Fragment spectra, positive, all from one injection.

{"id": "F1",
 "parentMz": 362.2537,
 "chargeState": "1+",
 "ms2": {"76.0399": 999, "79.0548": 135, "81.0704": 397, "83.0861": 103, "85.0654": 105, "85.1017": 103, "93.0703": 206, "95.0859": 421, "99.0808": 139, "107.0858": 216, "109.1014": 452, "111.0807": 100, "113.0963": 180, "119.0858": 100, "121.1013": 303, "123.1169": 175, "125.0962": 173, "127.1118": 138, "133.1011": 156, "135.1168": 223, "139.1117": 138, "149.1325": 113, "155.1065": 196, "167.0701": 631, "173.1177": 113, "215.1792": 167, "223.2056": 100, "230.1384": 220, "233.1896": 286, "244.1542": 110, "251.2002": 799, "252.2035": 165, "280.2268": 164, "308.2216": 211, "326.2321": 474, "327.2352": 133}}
Ion C18H36NO6+, likely [M+H]+ of C18H35NO6; structure open. Class: Carboxylic acids and derivatives. RT 3.5 min.
Ranked candidates for C18H35NO6 [M+H]+: O=C(O)CNC(=O)CCCCCCCC(O)C(O)CCCCCCO (in silico), p=0.16 | other, p=0.84
Peaks: 326.2321 C18H32NO4+ | 308.2216 C18H30NO3+ | 280.2268 C17H30NO2+ | 251.2002 C16H27O2+ | 244.1542 C12H22NO4+ | 233.1896 C16H25O+ | 230.1384 C11H20NO4+ | 223.2056 C15H27O+ | 215.1792 C16H23+ | 173.1177 C9H17O3+ | 167.0701 C9H11O3+ | 155.1065 C9H15O2+ | 149.1325 C11H17+ | 139.1117 C9H15O+ | 135.1168 C10H15+ | 133.1011 C10H13+ | 127.1118 C8H15O+ | 123.1169 C9H15+ | 119.0858 C9H11+ | 113.0963 C7H13O+ | 111.0807 C7H11O+ | 109.1014 C8H13+ | 107.0858 C8H11+ | 99.0808 C6H11O+ | 95.0859 C7H11+ | 93.0703 C7H9+ | 85.1017 C6H13+ | 85.0654 C5H9O+ | 83.0861 C6H11+ | 81.0704 C6H9+ | 79.0548 C6H7+ | 76.0399 C2H6NO2+

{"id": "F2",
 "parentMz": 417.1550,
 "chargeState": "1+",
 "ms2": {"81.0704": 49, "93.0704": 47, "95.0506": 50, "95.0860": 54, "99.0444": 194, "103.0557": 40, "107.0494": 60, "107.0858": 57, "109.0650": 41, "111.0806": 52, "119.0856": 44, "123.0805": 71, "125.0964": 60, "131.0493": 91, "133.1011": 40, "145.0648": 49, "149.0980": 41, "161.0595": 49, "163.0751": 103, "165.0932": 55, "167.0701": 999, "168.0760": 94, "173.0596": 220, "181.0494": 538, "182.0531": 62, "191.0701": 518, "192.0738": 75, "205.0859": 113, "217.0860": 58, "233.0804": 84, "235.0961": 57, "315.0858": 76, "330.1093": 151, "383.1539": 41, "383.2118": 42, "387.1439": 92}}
The ion is C22H25O8+. RT 3.5 min.
Peaks: 387.1439 C21H23O7+ | 330.1093 C18H18O6+• | 315.0858 C17H15O6+ | 235.0961 C13H15O4+ | 233.0804 C13H13O4+ | 217.0860 C13H13O3+ | 205.0859 C12H13O3+ | 191.0701 C11H11O3+ | 181.0494 C9H9O4+ | 173.0596 C11H9O2+ | 167.0701 C9H11O3+ | 163.0751 C10H11O2+ | 161.0595 C10H9O2+ | 145.0648 C10H9O+ | 133.1011 C10H13+ | 131.0493 C9H7O+ | 119.0856 C9H11+ | 111.0806 C7H11O+ | 109.0650 C7H9O+ | 107.0858 C8H11+ | 107.0494 C7H7O+ | 99.0444 C5H7O2+ | 95.0860 C7H11+ | 93.0704 C7H9+ | 81.0704 C6H9+

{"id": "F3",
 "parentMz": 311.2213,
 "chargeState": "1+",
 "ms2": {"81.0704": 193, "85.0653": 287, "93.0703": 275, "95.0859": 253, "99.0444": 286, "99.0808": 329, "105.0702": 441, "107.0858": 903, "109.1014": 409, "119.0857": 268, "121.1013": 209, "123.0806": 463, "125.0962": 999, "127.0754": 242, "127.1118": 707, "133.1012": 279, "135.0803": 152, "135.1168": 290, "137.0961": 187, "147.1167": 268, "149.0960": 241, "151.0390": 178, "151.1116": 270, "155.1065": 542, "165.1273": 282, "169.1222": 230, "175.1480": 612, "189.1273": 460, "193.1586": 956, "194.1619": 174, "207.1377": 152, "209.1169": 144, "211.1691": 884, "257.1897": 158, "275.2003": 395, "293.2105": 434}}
The ion is C18H31O4+. RT 3.4 min.
Peaks: 293.2105 C18H29O3+ | 275.2003 C18H27O2+ | 257.1897 C18H25O+ | 211.1691 C13H23O2+ | 209.1169 C12H17O3+ | 207.1377 C13H19O2+ | 193.1586 C13H21O+ | 175.1480 C13H19+ | 169.1222 C10H17O2+ | 165.1273 C11H17O+ | 155.1065 C9H15O2+ | 151.1116 C10H15O+ | 151.0390 C8H7O3+ | 149.0960 C10H13O+ | 147.1167 C11H15+ | 137.0961 C9H13O+ | 135.1168 C10H15+ | 133.1012 C10H13+ | 127.1118 C8H15O+ | 127.0754 C7H11O2+ | 119.0857 C9H11+ | 109.1014 C8H13+ | 107.0858 C8H11+ | 105.0702 C8H9+ | 99.0808 C6H11O+ | 99.0444 C5H7O2+ | 95.0859 C7H11+ | 93.0703 C7H9+ | 85.0653 C5H9O+ | 81.0704 C6H9+

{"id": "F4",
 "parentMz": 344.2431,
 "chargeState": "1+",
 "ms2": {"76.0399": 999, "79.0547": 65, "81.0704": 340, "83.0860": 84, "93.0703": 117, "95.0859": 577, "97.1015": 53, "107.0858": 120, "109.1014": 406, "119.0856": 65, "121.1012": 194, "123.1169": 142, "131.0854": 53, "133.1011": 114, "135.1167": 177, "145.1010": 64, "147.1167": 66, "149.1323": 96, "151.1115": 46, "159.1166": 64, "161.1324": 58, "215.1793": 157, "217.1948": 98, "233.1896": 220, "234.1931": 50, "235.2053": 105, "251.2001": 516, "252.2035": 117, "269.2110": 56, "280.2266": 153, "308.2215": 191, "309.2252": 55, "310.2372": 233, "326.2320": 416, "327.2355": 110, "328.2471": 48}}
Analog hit: 3-hydroxyhexadecanoyl glycine | CCCCCCCCCCCCCC(O)CC(=O)NCC(=O)O | [M+H]+ | delta +13.9793 | +O -H2. 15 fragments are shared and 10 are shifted. Ion C18H34NO5+, neutral C18H33NO5. The formula is firmer than the structure. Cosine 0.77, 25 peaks. RT 3.5 min.
Peaks: 326.2320 C18H32NO4+ | 308.2215 C18H30NO3+ | 280.2266 C17H30NO2+ | 251.2001 C16H27O2+ | 233.1896 C16H25O+ | 151.1115 C10H15O+ | 149.1323 C11H17+ | 135.1167 C10H15+ | 123.1169 C9H15+ | 109.1014 C8H13+ | 107.0858 C8H11+ | 97.1015 C7H13+ | 95.0859 C7H11+ | 93.0703 C7H9+ | 83.0860 C6H11+ | 81.0704 C6H9+ | 79.0547 C6H7+ | 76.0399 C2H6NO2+

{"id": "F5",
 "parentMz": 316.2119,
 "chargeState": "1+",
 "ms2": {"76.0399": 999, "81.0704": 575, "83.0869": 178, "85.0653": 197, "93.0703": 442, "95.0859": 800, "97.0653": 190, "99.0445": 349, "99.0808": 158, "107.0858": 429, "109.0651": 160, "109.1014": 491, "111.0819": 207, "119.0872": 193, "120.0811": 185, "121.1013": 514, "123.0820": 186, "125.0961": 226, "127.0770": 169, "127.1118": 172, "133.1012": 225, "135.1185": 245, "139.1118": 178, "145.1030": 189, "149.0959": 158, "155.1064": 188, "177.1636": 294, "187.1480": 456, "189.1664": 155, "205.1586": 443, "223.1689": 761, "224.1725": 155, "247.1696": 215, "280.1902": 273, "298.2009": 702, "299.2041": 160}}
Ion C16H30NO5+, likely [M+H]+ of C16H29NO5; structure open. Class: Carboxylic acids and derivatives. RT 3.5 min.
Peaks: 298.2009 C16H28NO4+ | 280.1902 C16H26NO3+ | 223.1689 C14H23O2+ | 205.1586 C14H21O+ | 187.1480 C14H19+ | 177.1636 C13H21+ | 155.1064 C9H15O2+ | 149.0959 C10H13O+ | 139.1118 C9H15O+ | 133.1012 C10H13+ | 127.1118 C8H15O+ | 120.0811 C8H10N+ | 109.1014 C8H13+ | 109.0651 C7H9O+ | 107.0858 C8H11+ | 99.0808 C6H11O+ | 99.0445 C5H7O2+ | 97.0653 C6H9O+ | 95.0859 C7H11+ | 93.0703 C7H9+ | 85.0653 C5H9O+ | 81.0704 C6H9+ | 76.0399 C2H6NO2+

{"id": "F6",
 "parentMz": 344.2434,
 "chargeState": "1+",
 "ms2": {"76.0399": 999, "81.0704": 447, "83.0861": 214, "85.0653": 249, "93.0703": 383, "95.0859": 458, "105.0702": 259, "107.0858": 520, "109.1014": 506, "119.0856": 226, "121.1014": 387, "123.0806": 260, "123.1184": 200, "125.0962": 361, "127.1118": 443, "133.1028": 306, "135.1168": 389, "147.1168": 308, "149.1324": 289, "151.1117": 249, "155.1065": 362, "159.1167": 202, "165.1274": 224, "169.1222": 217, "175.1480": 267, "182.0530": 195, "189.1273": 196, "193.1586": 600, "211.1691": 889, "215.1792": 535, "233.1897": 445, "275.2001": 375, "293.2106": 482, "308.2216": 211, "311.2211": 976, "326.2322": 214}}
Ion C18H34NO5+, likely [M+H]+ of C18H33NO5; structure open. RT 3.4 min.
Peaks: 326.2322 C18H32NO4+ | 308.2216 C18H30NO3+ | 233.1897 C16H25O+ | 215.1792 C16H23+ | 211.1691 C13H23O2+ | 193.1586 C13H21O+ | 189.1273 C13H17O+ | 175.1480 C13H19+ | 169.1222 C10H17O2+ | 165.1274 C11H17O+ | 159.1167 C12H15+ | 155.1065 C9H15O2+ | 151.1117 C10H15O+ | 149.1324 C11H17+ | 147.1168 C11H15+ | 135.1168 C10H15+ | 127.1118 C8H15O+ | 119.0856 C9H11+ | 109.1014 C8H13+ | 107.0858 C8H11+ | 105.0702 C8H9+ | 95.0859 C7H11+ | 93.0703 C7H9+ | 85.0653 C5H9O+ | 83.0861 C6H11+ | 81.0704 C6H9+ | 76.0399 C2H6NO2+

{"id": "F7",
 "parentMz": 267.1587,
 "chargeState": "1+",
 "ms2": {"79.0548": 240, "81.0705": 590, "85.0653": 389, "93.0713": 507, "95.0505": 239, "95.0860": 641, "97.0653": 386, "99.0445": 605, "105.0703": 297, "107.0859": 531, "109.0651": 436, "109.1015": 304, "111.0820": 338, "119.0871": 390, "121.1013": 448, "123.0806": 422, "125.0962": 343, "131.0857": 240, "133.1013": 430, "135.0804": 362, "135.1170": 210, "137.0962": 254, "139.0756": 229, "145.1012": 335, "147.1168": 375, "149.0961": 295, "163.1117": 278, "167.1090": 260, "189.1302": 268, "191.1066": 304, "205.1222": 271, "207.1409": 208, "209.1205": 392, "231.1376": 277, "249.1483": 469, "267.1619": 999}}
No annotation. RT 3.4 min.

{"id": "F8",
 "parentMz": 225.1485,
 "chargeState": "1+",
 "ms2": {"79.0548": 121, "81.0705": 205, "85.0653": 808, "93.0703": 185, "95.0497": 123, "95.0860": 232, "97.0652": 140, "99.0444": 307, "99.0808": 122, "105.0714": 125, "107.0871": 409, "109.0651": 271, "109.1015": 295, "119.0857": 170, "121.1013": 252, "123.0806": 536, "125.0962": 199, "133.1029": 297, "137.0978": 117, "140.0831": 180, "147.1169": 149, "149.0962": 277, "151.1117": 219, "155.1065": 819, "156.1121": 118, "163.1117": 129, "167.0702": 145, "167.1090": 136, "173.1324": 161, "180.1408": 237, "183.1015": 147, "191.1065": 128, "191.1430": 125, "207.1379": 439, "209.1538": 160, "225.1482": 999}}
The ion is C13H21O3+. RT 3.3 min.
Peaks: 225.1482 C13H21O3+ precursor | 207.1379 C13H19O2+ | 191.1065 C12H15O2+ | 183.1015 C10H15O3+ | 167.0702 C9H11O3+ | 163.1117 C11H15O+ | 155.1065 C9H15O2+ | 151.1117 C10H15O+ | 149.0962 C10H13O+ | 147.1169 C11H15+ | 119.0857 C9H11+ | 109.1015 C8H13+ | 109.0651 C7H9O+ | 99.0808 C6H11O+ | 99.0444 C5H7O2+ | 97.0652 C6H9O+ | 95.0860 C7H11+ | 95.0497 C6H7O+ | 93.0703 C7H9+ | 85.0653 C5H9O+ | 81.0705 C6H9+ | 79.0548 C6H7+

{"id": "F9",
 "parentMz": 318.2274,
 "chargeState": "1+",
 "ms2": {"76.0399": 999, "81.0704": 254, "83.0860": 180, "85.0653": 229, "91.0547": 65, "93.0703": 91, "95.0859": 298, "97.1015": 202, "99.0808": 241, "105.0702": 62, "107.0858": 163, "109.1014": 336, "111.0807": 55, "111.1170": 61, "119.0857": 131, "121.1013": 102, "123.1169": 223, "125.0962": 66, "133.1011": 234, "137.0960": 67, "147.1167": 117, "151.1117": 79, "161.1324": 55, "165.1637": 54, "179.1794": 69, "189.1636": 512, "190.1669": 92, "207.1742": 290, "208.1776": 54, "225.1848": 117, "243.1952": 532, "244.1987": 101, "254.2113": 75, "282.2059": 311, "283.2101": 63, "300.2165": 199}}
Ion C16H32NO5+, likely [M+H]+ of C16H31NO5; structure open. Class: Carboxylic acids and derivatives. RT 3.4 min.
Peaks: 300.2165 C16H30NO4+ | 282.2059 C16H28NO3+ | 254.2113 C15H28NO2+ | 243.1952 C14H27O3+ | 225.1848 C14H25O2+ | 207.1742 C14H23O+ | 189.1636 C14H21+ | 179.1794 C13H23+ | 165.1637 C12H21+ | 161.1324 C12H17+ | 151.1117 C10H15O+ | 147.1167 C11H15+ | 137.0960 C9H13O+ | 133.1011 C10H13+ | 123.1169 C9H15+ | 119.0857 C9H11+ | 111.1170 C8H15+ | 111.0807 C7H11O+ | 109.1014 C8H13+ | 107.0858 C8H11+ | 105.0702 C8H9+ | 99.0808 C6H11O+ | 97.1015 C7H13+ | 95.0859 C7H11+ | 93.0703 C7H9+ | 91.0547 C7H7+ | 85.0653 C5H9O+ | 83.0860 C6H11+ | 81.0704 C6H9+ | 76.0399 C2H6NO2+

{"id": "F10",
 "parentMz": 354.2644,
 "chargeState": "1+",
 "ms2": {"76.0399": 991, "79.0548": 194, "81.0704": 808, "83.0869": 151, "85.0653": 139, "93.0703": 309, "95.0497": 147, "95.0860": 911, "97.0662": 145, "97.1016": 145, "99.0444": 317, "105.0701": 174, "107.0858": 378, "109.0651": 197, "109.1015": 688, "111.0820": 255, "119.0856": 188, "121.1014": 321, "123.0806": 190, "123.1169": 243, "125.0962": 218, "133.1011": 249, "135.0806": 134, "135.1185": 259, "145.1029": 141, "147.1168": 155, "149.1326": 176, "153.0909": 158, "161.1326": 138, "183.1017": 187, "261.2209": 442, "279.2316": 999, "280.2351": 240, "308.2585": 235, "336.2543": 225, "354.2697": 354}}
Level 3: related to FA 18:3 amide of glycine, with +H2O (+18.0106 Da). 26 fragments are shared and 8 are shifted. That gives C20H36NO4+. The scaffold is a hypothesis. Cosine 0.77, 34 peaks. RT 3.4 min.
Peaks: 279.2316 C18H31O2+ | 261.2209 C18H29O+ | 161.1326 C12H17+ | 153.0909 C9H13O2+ | 149.1326 C11H17+ | 147.1168 C11H15+ | 133.1011 C10H13+ | 123.1169 C9H15+ | 119.0856 C9H11+ | 109.1015 C8H13+ | 109.0651 C7H9O+ | 107.0858 C8H11+ | 105.0701 C8H9+ | 97.1016 C7H13+ | 95.0860 C7H11+ | 95.0497 C6H7O+ | 93.0703 C7H9+ | 85.0653 C5H9O+ | 81.0704 C6H9+ | 79.0548 C6H7+ | 76.0399 C2H6NO2+

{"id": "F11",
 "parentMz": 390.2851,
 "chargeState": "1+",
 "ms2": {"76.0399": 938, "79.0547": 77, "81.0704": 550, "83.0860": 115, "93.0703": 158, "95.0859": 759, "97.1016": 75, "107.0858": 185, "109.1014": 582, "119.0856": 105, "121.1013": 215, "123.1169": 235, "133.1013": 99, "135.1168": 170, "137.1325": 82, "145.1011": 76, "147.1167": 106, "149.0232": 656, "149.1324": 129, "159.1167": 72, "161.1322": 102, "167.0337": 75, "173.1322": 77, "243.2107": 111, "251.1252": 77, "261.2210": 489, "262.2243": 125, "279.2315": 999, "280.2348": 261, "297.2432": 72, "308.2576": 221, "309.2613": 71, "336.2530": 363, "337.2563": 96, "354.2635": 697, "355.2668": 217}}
Ion C20H40NO6+, likely [M+H]+ of C20H39NO6; structure open. Class: Carboxylic acids and derivatives. RT 3.4 min.
Ranked candidates for C20H39NO6 [M+H]+: O=C(O)CNC(=O)CCCCCCCC(O)C(O)CCCCCCCCO (in silico), p=0.12 | other, p=0.88
Peaks: 354.2635 C20H36NO4+ | 336.2530 C20H34NO3+ | 308.2576 C19H34NO2+ | 297.2432 C18H33O3+ | 279.2315 C18H31O2+ | 261.2210 C18H29O+ | 243.2107 C18H27+ | 173.1322 C13H17+ | 167.0337 C8H7O4+ | 161.1322 C12H17+ | 159.1167 C12H15+ | 149.1324 C11H17+ | 149.0232 C8H5O3+ | 147.1167 C11H15+ | 145.1011 C11H13+ | 137.1325 C10H17+ | 135.1168 C10H15+ | 133.1013 C10H13+ | 123.1169 C9H15+ | 119.0856 C9H11+ | 109.1014 C8H13+ | 107.0858 C8H11+ | 97.1016 C7H13+ | 95.0859 C7H11+ | 93.0703 C7H9+ | 83.0860 C6H11+ | 81.0704 C6H9+ | 79.0547 C6H7+ | 76.0399 C2H6NO2+

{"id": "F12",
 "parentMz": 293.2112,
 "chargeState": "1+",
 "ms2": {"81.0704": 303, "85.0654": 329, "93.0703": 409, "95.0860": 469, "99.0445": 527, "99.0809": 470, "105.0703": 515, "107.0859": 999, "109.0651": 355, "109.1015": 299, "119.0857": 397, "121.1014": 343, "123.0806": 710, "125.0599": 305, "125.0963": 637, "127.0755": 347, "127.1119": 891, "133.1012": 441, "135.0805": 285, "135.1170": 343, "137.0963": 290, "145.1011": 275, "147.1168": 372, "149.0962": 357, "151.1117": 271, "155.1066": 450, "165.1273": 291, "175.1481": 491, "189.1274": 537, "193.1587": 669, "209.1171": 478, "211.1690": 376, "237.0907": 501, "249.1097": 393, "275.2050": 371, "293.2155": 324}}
The ion is C18H29O3+. RT 3.3 min.
Peaks: 211.1690 C13H23O2+ | 209.1171 C12H17O3+ | 193.1587 C13H21O+ | 189.1274 C13H17O+ | 175.1481 C13H19+ | 165.1273 C11H17O+ | 155.1066 C9H15O2+ | 151.1117 C10H15O+ | 149.0962 C10H13O+ | 147.1168 C11H15+ | 145.1011 C11H13+ | 137.0963 C9H13O+ | 135.1170 C10H15+ | 133.1012 C10H13+ | 127.1119 C8H15O+ | 127.0755 C7H11O2+ | 125.0599 C7H9O2+ | 119.0857 C9H11+ | 109.1015 C8H13+ | 109.0651 C7H9O+ | 107.0859 C8H11+ | 105.0703 C8H9+ | 99.0809 C6H11O+ | 99.0445 C5H7O2+ | 95.0860 C7H11+ | 93.0703 C7H9+ | 85.0654 C5H9O+ | 81.0704 C6H9+

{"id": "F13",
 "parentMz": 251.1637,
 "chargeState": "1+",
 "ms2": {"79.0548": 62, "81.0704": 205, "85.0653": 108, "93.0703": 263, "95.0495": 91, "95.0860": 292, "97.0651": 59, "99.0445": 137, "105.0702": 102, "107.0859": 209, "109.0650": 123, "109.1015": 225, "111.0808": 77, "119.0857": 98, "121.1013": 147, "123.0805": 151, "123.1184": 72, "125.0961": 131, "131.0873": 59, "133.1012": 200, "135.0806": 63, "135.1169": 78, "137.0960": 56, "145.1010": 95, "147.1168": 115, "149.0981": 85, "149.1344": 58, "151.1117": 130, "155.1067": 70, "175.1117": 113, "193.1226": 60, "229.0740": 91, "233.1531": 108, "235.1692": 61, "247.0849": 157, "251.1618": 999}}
Level 3: related to the [M+H-H2O]+ ion of 2-Methyl-6-methylidene-9-propan-2-yl-11-oxatricyclo[6.2.1.01,5]undecan-8-ol, C=C1CC2(O)OC3(CC2C(C)C)C(C)CCC13, with +O2 (+31.9898 Da). (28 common, 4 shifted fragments) That gives C15H23O3+. The formula is firmer than the structure. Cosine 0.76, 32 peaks. RT 3.5 min.
Peaks: 251.1618 C15H23O3+ precursor | 233.1531 C15H21O2+ | 193.1226 C12H17O2+ | 155.1067 C9H15O2+ | 147.1168 C11H15+ | 145.1010 C11H13+ | 137.0960 C9H13O+ | 135.1169 C10H15+ | 133.1012 C10H13+ | 119.0857 C9H11+ | 111.0808 C7H11O+ | 109.1015 C8H13+ | 109.0650 C7H9O+ | 107.0859 C8H11+ | 105.0702 C8H9+ | 99.0445 C5H7O2+ | 97.0651 C6H9O+ | 95.0860 C7H11+ | 93.0703 C7H9+ | 85.0653 C5H9O+ | 81.0704 C6H9+ | 79.0548 C6H7+

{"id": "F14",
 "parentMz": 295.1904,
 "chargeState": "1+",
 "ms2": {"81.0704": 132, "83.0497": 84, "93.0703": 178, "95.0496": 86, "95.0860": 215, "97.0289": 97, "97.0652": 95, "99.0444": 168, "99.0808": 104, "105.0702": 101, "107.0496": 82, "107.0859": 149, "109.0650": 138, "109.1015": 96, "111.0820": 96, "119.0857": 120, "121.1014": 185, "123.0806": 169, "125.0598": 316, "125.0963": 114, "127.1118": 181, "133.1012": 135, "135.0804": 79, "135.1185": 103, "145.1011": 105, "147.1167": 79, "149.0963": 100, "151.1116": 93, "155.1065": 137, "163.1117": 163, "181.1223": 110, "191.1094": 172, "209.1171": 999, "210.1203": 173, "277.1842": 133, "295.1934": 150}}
The ion is C17H27O4+. RT 3.5 min.
Peaks: 295.1934 C17H27O4+ precursor | 209.1171 C12H17O3+ | 181.1223 C11H17O2+ | 163.1117 C11H15O+ | 155.1065 C9H15O2+ | 151.1116 C10H15O+ | 149.0963 C10H13O+ | 147.1167 C11H15+ | 145.1011 C11H13+ | 133.1012 C10H13+ | 127.1118 C8H15O+ | 125.0598 C7H9O2+ | 119.0857 C9H11+ | 109.1015 C8H13+ | 109.0650 C7H9O+ | 107.0859 C8H11+ | 107.0496 C7H7O+ | 105.0702 C8H9+ | 99.0808 C6H11O+ | 99.0444 C5H7O2+ | 97.0652 C6H9O+ | 97.0289 C5H5O2+ | 95.0860 C7H11+ | 95.0496 C6H7O+ | 93.0703 C7H9+ | 83.0497 C5H7O+ | 81.0704 C6H9+

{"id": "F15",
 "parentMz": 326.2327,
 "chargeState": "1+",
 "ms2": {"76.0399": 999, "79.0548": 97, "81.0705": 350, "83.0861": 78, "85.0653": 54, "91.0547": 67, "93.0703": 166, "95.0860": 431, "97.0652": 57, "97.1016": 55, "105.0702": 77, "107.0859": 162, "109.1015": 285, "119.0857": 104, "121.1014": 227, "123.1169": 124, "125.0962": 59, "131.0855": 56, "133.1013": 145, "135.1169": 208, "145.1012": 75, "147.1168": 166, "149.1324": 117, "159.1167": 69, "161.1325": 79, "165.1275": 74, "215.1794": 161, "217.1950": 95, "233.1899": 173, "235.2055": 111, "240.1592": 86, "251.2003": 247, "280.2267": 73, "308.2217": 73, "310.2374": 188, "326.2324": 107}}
The ion is C18H32NO4+. Class: Carboxylic acids and derivatives. RT 3.5 min.
Peaks: 326.2324 C18H32NO4+ precursor | 308.2217 C18H30NO3+ | 280.2267 C17H30NO2+ | 251.2003 C16H27O2+ | 240.1592 C13H22NO3+ | 235.2055 C16H27O+ | 233.1899 C16H25O+ | 217.1950 C16H25+ | 215.1794 C16H23+ | 165.1275 C11H17O+ | 161.1325 C12H17+ | 159.1167 C12H15+ | 149.1324 C11H17+ | 147.1168 C11H15+ | 145.1012 C11H13+ | 135.1169 C10H15+ | 133.1013 C10H13+ | 131.0855 C10H11+ | 123.1169 C9H15+ | 119.0857 C9H11+ | 109.1015 C8H13+ | 107.0859 C8H11+ | 105.0702 C8H9+ | 97.1016 C7H13+ | 97.0652 C6H9O+ | 95.0860 C7H11+ | 93.0703 C7H9+ | 91.0547 C7H7+ | 85.0653 C5H9O+ | 83.0861 C6H11+ | 81.0705 C6H9+ | 79.0548 C6H7+ | 76.0399 C2H6NO2+

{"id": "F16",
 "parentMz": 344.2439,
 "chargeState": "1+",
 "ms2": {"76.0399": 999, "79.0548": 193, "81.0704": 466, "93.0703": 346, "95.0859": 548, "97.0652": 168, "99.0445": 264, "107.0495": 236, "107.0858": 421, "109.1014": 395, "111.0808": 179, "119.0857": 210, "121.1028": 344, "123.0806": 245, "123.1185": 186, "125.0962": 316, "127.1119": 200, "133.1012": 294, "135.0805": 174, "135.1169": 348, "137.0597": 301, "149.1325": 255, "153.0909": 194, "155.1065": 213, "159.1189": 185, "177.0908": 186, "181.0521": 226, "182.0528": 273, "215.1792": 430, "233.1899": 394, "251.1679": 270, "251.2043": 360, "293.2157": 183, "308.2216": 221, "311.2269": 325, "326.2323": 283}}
Ion C18H34NO5+, likely [M+H]+ of C18H33NO5; structure open. Class: Carboxylic acids and derivatives. RT 3.3 min.
Ranked candidates for C18H33NO5 [M+H]+: O=C(O)CNC(=O)CCCCCCCCC(=O)CCCCCCO (in silico), p=0.09 | 16-(carboxymethylamino)-16-oxohexadecanoic acid, O=C(O)CCCCCCCCCCCCCCC(=O)NCC(=O)O (in silico), p=0.03 | other, p=0.88
Peaks: 326.2323 C18H32NO4+ | 308.2216 C18H30NO3+ | 233.1899 C16H25O+ | 215.1792 C16H23+ | 177.0908 C11H13O2+ | 155.1065 C9H15O2+ | 153.0909 C9H13O2+ | 149.1325 C11H17+ | 137.0597 C8H9O2+ | 135.1169 C10H15+ | 133.1012 C10H13+ | 127.1119 C8H15O+ | 119.0857 C9H11+ | 111.0808 C7H11O+ | 109.1014 C8H13+ | 107.0858 C8H11+ | 107.0495 C7H7O+ | 99.0445 C5H7O2+ | 97.0652 C6H9O+ | 95.0859 C7H11+ | 93.0703 C7H9+ | 81.0704 C6H9+ | 79.0548 C6H7+ | 76.0399 C2H6NO2+

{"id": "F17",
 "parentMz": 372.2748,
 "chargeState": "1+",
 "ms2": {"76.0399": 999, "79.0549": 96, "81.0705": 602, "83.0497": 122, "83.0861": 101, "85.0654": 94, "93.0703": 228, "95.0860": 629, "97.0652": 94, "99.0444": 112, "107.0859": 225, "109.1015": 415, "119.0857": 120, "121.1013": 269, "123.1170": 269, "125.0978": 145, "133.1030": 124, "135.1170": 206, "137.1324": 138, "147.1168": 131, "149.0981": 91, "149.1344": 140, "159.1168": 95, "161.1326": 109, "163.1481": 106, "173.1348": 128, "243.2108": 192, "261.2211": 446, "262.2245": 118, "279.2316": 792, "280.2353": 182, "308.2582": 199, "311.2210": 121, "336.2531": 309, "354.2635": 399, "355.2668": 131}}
Tentative composition C20H38NO5+. RT 3.5 min.
Peaks: 354.2635 C20H36NO4+ | 336.2531 C20H34NO3+ | 311.2210 C18H31O4+ | 308.2582 C19H34NO2+ | 279.2316 C18H31O2+ | 261.2211 C18H29O+ | 243.2108 C18H27+ | 163.1481 C12H19+ | 161.1326 C12H17+ | 159.1168 C12H15+ | 147.1168 C11H15+ | 137.1324 C10H17+ | 135.1170 C10H15+ | 123.1170 C9H15+ | 119.0857 C9H11+ | 109.1015 C8H13+ | 107.0859 C8H11+ | 99.0444 C5H7O2+ | 97.0652 C6H9O+ | 95.0860 C7H11+ | 93.0703 C7H9+ | 85.0654 C5H9O+ | 83.0861 C6H11+ | 83.0497 C5H7O+ | 81.0705 C6H9+ | 79.0549 C6H7+ | 76.0399 C2H6NO2+

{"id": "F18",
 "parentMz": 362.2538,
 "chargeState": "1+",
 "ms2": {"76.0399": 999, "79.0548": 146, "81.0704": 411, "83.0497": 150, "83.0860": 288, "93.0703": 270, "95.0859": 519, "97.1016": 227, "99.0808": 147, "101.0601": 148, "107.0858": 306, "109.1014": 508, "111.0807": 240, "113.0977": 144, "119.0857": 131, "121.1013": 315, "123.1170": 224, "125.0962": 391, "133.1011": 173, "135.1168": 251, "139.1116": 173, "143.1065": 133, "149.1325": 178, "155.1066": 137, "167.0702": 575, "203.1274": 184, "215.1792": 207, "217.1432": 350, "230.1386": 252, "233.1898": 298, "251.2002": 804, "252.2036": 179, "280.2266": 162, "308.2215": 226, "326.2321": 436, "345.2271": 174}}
Tentative composition C18H36NO6+. RT 3.4 min.
Peaks: 345.2271 C18H33O6+ | 326.2321 C18H32NO4+ | 308.2215 C18H30NO3+ | 280.2266 C17H30NO2+ | 251.2002 C16H27O2+ | 233.1898 C16H25O+ | 230.1386 C11H20NO4+ | 217.1432 C11H21O4+ | 215.1792 C16H23+ | 203.1274 C10H19O4+ | 167.0702 C9H11O3+ | 155.1066 C9H15O2+ | 149.1325 C11H17+ | 143.1065 C8H15O2+ | 139.1116 C9H15O+ | 135.1168 C10H15+ | 133.1011 C10H13+ | 123.1170 C9H15+ | 119.0857 C9H11+ | 111.0807 C7H11O+ | 109.1014 C8H13+ | 107.0858 C8H11+ | 101.0601 C5H9O2+ | 99.0808 C6H11O+ | 97.1016 C7H13+ | 95.0859 C7H11+ | 93.0703 C7H9+ | 83.0860 C6H11+ | 83.0497 C5H7O+ | 81.0704 C6H9+ | 79.0548 C6H7+ | 76.0399 C2H6NO2+

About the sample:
Listed for the study as a whole: Homo sapiens, environmental samples
Acquired on: Orbitrap (Q-Exactive)
Study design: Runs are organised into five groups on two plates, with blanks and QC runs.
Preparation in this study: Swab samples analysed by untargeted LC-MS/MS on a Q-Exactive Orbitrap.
Material: swab
